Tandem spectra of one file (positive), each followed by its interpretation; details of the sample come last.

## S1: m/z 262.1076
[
91.0543 [72] C7H7+;
103.0549 [12] C8H7+;
105.0691 [15] C8H9+;
114.0406 [8];
114.0917 [13] C6H12NO+;
117.0692 [9] C9H9+;
118.0746 [8];
120.0807 [100] C8H10N+;
121.0841 [16];
129.0694 [13] C10H9+;
130.0642 [15] C9H8N+;
138.0556 [14] C7H8NO2+;
143.0845 [12];
156.0822 [42];
170.0963 [25] C12H12N+ loss of C2H4O4;
172.0748 [26] C11H10NO+ loss of C3H6O3;
173.0826 [36] C11H11NO+•;
174.0907 [26] C11H12NO+ loss of C3H4O3;
188.1453 [15];
198.0914 [13] C13H12NO+ loss of CH2O2 + H2O;
216.1031 [100] C13H14NO2+ loss of CH2O2;
217.1028 [11]
]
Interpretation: Ion C14H16NO4+, likely [M+H]+ of C14H15NO4; structure open. (p = 0.93). Retention 3.2 min.

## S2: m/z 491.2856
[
86.0960 [2];
120.0806 [7] C8H10N+;
136.0758 [41] C8H10NO+;
137.0794 [4];
183.1496 [4];
199.1076 [6] C9H15N2O3+;
217.1336 [5] C13H17N2O+;
227.1027 [8] C10H15N2O4+;
229.1173 [5] C10H17N2O4+;
229.1549 [100] C11H21N2O3+;
230.1581 [14];
235.1448 [14] C13H19N2O2+;
236.1475 [4];
245.1249 [3];
247.1301 [2];
263.1397 [3];
344.1814 [6] C15H26N3O6+
]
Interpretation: Ion C25H39N4O6+, likely [M+H]+ of C25H38N4O6; structure open. Class: Carboxylic acids and derivatives. (p = 0.95). Retention 2.6 min.
Possible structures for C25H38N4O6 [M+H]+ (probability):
- tyrosyl-l-valyl-l-prolyl-l-leucine, CC(C)CC(NC(=O)C1CCCN1C(=O)C(NC(=O)C(N)Cc1ccc(O)cc1)C(C)C)C(=O)O, p=0.46
- CCC(C)C(NC(=O)C1CCCN1C(=O)C(NC(=O)C(N)Cc1ccc(O)cc1)C(C)C)C(=O)O (in silico), p=0.09
- none of these, p=0.45

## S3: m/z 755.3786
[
84.0440 [9] C4H6NO+;
102.0541 [13] C4H8NO2+;
114.0709 [10] C6H9FN+;
115.0870 [9] C5H11N2O+;
129.1004 [13];
171.0744 [10];
199.0723 [11];
226.1169 [9];
287.1532 [9];
352.1970 [12];
417.2533 [9];
426.2421 [10];
443.2017 [10];
470.5172 [11];
501.2687 [10];
508.2749 [16];
585.7658 [9];
593.3288 [17];
622.0447 [10];
681.3389 [10];
721.8727 [11];
755.3765 [100] precursor
]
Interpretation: Level 4: C39H47FN10O5 | [M+H]+. Retention 3.8 min.

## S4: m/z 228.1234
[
84.0455 [23];
86.0580 [4];
98.0598 [24] C5H8NO+;
98.0953 [6];
108.0431 [7];
111.0820 [4];
114.0555 [31] C5H8NO2+;
122.0585 [4];
122.0954 [14] C8H12N+;
124.0394 [5] C6H6NO2+;
126.0552 [89] C6H8NO2+;
137.9217 [3];
138.0543 [10] C7H8NO2+ loss of C4H10O2;
139.0648 [10];
140.0707 [31] C7H10NO2+ loss of C4H8O2;
140.1065 [10] C8H14NO+ loss of C3H4O3;
144.9954 [3];
164.1074 [7] C10H14NO+ loss of CH2O2 + H2O;
181.1013 [4];
182.1182 [100] C10H16NO2+ loss of CH2O2;
183.1216 [8];
200.9541 [4]
]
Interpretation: Ion C11H18NO4+, likely [M+H]+ of C11H17NO4; structure open. Class: Carboxylic acids and derivatives. (p = 0.97). Retention 3.1 min.

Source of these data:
Species: Bifidobacterium breve
Instrument: maXis
Material: bacterial culture
Extract: methanol
Medium: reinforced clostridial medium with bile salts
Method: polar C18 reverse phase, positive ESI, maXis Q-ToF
Time: 72 h anaerobic incubation
Strain: Bifidobacterium breve EX336960VC18
Project: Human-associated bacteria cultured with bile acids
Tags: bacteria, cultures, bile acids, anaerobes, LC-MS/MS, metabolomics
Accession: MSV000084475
